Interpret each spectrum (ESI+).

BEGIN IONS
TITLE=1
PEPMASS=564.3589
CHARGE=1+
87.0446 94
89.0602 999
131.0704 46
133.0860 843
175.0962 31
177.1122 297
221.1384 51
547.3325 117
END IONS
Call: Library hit: dodecaethylene glycol; C24H50O13; [M+NH4]+; O(CCOCCOCCOCCO)CCOCCOCCOCCOCCOCCOCCOCCO. (Organic oxygen compounds / Organooxygen compounds). RT 4.2 min.
Annotated peaks: 87.0446 = C4H7O2+; 89.0602 = C4H9O2+ (*CCOCCO); 131.0704 = C6H11O3+; 133.0860 = C6H13O3+ (*CCOCCOCCO); 175.0962 = C8H15O4+; 177.1122 = C8H17O4+ (*CCOCCOCCOCCO); 221.1384 = C10H21O5+ (*CCOCCOCCOCCOCCO); 547.3325 = C24H51O13+ (loss of NH3)

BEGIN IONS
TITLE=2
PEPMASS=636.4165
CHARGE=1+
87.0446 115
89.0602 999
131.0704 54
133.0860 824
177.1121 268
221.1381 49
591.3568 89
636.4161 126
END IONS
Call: C28H62NO14+; most likely C28H58O14 as [M+NH4]+. No structure assigned. Likely class: Organooxygen compounds. Confidence 0.94. RT 4.3 min.
Annotated peaks: 87.0446 = C4H7O2+; 89.0602 = C4H9O2+; 131.0704 = C6H11O3+; 133.0860 = C6H13O3+; 177.1121 = C8H17O4+; 221.1381 = C10H21O5+; 636.4161 = precursor
Candidates for C28H58O14 [M+NH4]+, with the chance of each: CCOCCOCCOCCOCCOCCOCCOCCOCCOCCOCCOCCOCCOCCO: 0.19; OCCOCCOCCOCCOCCOCCOCCCCOCCOCCOCCOCCOCCOCCO (in silico): 0.13; none of these: 0.68

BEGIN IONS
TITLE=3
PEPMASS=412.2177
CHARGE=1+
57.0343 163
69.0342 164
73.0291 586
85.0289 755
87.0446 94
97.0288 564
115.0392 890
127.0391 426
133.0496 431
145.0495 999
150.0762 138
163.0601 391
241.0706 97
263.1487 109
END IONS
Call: [M+NH4]+, C17H30O10, CCC=CCCOC1OC(COC2OCC(O)C(O)C2O)C(O)C(O)C1O, 3-Hexenylvicianoside [level 2] A positional isomer or stereoisomer could give the same spectrum. (Fatty Acyls). RT 4.2 min.
Annotated peaks: 57.0343 = C3H5O+; 69.0342 = C4H5O+; 73.0291 = C3H5O2+; 85.0289 = C4H5O2+; 97.0288 = C5H5O2+; 115.0392 = C5H7O3+; 127.0391 = C6H7O3+; 133.0496 = C5H9O4+; 145.0495 = C6H9O4+; 150.0762 = C5H12NO4+; 163.0601 = C6H11O5+; 263.1487 = C12H23O6+

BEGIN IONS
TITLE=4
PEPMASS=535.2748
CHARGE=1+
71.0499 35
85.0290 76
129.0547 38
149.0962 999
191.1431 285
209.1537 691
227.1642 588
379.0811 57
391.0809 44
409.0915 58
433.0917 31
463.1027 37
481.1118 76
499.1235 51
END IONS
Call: C25H43O12+; most likely C25H42O12 as [M+H]+. No structure assigned. Likely class: Fatty Acyls. Confidence 0.96. RT 4.2 min.
Annotated peaks: 85.0290 = C4H5O2+; 149.0962 = C10H13O+; 191.1431 = C13H19O+; 209.1537 = C13H21O2+; 227.1642 = C13H23O3+
Candidates for C25H42O12 [M+H]+, with the chance of each: 7,8-Dihydrovomifoliol 9-[rhamnosyl-(1->6)-glucoside], CC1=CC(=O)CC(C)(C)C1(O)CCC(C)OC1OC(COC2OC(C)C(O)C(O)C2O)C(O)C(O)C1O: 0.06; CC1=CC(=O)C(O)C(C)(C)C1CCC(C)OC1OC(COC2OC(C)C(O)C(O)C2O)C(O)C(O)C1O: 0.05; none of these: 0.89

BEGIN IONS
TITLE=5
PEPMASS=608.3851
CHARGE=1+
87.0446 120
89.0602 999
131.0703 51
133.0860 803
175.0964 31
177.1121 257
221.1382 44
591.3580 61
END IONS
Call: Formula C26H54O14, ion [M+NH4]+. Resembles HO-PEG13-OH (C(COCCOCCOCCOCCOCCOCCOCCO)OCCOCCOCCOCCOCCO) but not peak for peak; possibly an isomer. RT 4.3 min.
Annotated peaks: 87.0446 = C4H7O2+; 89.0602 = C4H9O2+; 133.0860 = C6H13O3+; 177.1121 = C8H17O4+; 221.1382 = C10H21O5+

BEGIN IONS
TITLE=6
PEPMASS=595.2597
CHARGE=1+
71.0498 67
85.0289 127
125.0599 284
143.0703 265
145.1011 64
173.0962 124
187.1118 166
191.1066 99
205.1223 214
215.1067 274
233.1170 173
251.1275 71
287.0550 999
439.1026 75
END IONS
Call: Formula C26H42O15 ([M+H]+), rings plus double bonds: 6. No structure assigned. RT 4.2 min.
Annotated peaks: 71.0498 = C4H7O+; 85.0289 = C4H5O2+; 125.0599 = C7H9O2+; 143.0703 = C7H11O3+; 145.1011 = C11H13+; 173.0962 = C12H13O+; 187.1118 = C13H15O+; 191.1066 = C12H15O2+; 205.1223 = C13H17O2+; 215.1067 = C14H15O2+; 233.1170 = C14H17O3+; 251.1275 = C14H19O4+; 287.0550 = C15H11O6+

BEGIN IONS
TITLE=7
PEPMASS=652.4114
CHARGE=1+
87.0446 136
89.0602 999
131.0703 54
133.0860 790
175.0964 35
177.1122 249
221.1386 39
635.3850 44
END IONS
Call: Tentative: HO-PEG14-OH (C28H58O15, [M+NH4]+), OCCOCCOCCOCCOCCOCCOCCOCCOCCOCCOCCOCCOCCOCCO, or a close isomer. RT 4.4 min.
Annotated peaks: 87.0446 = C4H7O2+; 89.0602 = C4H9O2+; 131.0703 = C6H11O3+; 133.0860 = C6H13O3+; 175.0964 = C8H15O4+; 177.1122 = C8H17O4+; 221.1386 = C10H21O5+; 635.3850 = C28H59O15+ (loss of NH3)

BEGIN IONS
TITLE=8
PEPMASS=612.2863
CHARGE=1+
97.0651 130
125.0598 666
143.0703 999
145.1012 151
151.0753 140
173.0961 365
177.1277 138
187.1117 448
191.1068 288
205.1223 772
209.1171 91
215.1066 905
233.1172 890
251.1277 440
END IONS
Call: Formula C26H42O15 ([M+NH4]+), rings plus double bonds: 6. No structure assigned. RT 4.2 min.
Annotated peaks: 97.0651 = C6H9O+; 125.0598 = C7H9O2+; 143.0703 = C7H11O3+; 145.1012 = C11H13+; 151.0753 = C9H11O2+; 173.0961 = C12H13O+; 177.1277 = C12H17O+; 187.1117 = C13H15O+; 191.1068 = C12H15O2+; 205.1223 = C13H17O2+; 209.1171 = C12H17O3+; 215.1066 = C14H15O2+; 233.1172 = C14H17O3+; 251.1277 = C14H19O4+

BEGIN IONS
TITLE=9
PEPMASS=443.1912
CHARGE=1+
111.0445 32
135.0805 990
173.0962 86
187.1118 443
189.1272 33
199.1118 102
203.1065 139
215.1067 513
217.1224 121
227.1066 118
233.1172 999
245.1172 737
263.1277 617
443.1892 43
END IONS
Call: C21H31O10+; most likely C21H30O10 as [M+H]+. No structure assigned. Likely class: Prenol lipids. Confidence 0.98. RT 4.4 min.
Annotated peaks: 135.0805 = C9H11O+; 173.0962 = C12H13O+; 187.1118 = C13H15O+; 199.1118 = C14H15O+; 203.1065 = C13H15O2+; 215.1067 = C14H15O2+; 217.1224 = C14H17O2+; 227.1066 = C15H15O2+; 233.1172 = C14H17O3+; 245.1172 = C15H17O3+; 263.1277 = C15H19O4+; 443.1892 = precursor
Candidates for C21H30O10 [M+H]+, with the chance of each: CC(C=CC1(O)C(C)=CC(=O)CC1(C)COC1OC(CO)C(O)C(O)C1O)=CC(=O)O: 0.08; CC(C=CC1(O)C(COC2OC(CO)C(O)C(O)C2O)=CC(=O)CC1(C)C)=CC(=O)O: 0.05; none of these: 0.87

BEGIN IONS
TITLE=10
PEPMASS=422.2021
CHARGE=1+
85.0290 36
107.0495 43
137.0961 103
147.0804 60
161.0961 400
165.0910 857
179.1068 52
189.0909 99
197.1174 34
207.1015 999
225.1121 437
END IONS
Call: C18H32NO10+; most likely C18H28O10 as [M+NH4]+. No structure assigned. Confidence 0.98. RT 4.3 min.
Annotated peaks: 107.0495 = C7H7O+; 137.0961 = C9H13O+; 147.0804 = C10H11O+; 161.0961 = C11H13O+; 165.0910 = C10H13O2+; 179.1068 = C11H15O2+; 189.0909 = C12H13O2+; 207.1015 = C12H15O3+; 225.1121 = C12H17O4+
Candidates for C18H28O10 [M+NH4]+, with the chance of each: CC(=CC=CCC(C)C(O)CC(=O)O)C(=O)OC1OC(CO)C(O)C(O)C1O: 0.06; CC(=CC=CCC(C)C(CC(=O)O)OC1OC(CO)C(O)C(O)C1O)C(=O)O: 0.04; none of these: 0.90

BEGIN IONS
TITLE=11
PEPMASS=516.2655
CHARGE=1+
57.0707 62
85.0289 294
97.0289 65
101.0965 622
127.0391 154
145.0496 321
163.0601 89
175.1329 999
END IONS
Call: C21H42NO13+; most likely C21H38O13 as [M+NH4]+. No structure assigned. Likely class: Fatty Acyls. Confidence 0.97. RT 4.3 min.
Annotated peaks: 57.0707 = C4H9+; 85.0289 = C4H5O2+; 97.0289 = C5H5O2+; 101.0965 = C6H13O+; 127.0391 = C6H7O3+; 145.0496 = C6H9O4+; 163.0601 = C6H11O5+; 175.1329 = C9H19O3+

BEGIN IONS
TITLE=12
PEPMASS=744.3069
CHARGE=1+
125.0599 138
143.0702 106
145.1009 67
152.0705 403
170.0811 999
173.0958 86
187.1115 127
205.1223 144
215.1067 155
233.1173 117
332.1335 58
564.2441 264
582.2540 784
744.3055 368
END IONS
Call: The ion is best explained as C34H50NO17+. RT 4.2 min.
Annotated peaks: 125.0599 = C7H9O2+; 143.0702 = C7H11O3+; 145.1009 = C11H13+; 152.0705 = C8H10NO2+; 170.0811 = C8H12NO3+; 173.0958 = C12H13O+; 187.1115 = C13H15O+; 205.1223 = C13H17O2+; 215.1067 = C14H15O2+; 233.1173 = C14H17O3+; 332.1335 = C14H22NO8+; 564.2441 = C28H38NO11+; 582.2540 = C28H40NO12+; 744.3055 = precursor

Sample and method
Organism: Kerria japonica
MS platform: Orbitrap Fusion
Preparation in this study: Methanolic extracts of plant tissue analysed on an Orbitrap Fusion mass spectrometer.
Run details: extract: methanol; method: Orbitrap Fusion; material: leaf
Data set: Moroidin producing plant extracts
Tags: moroidin
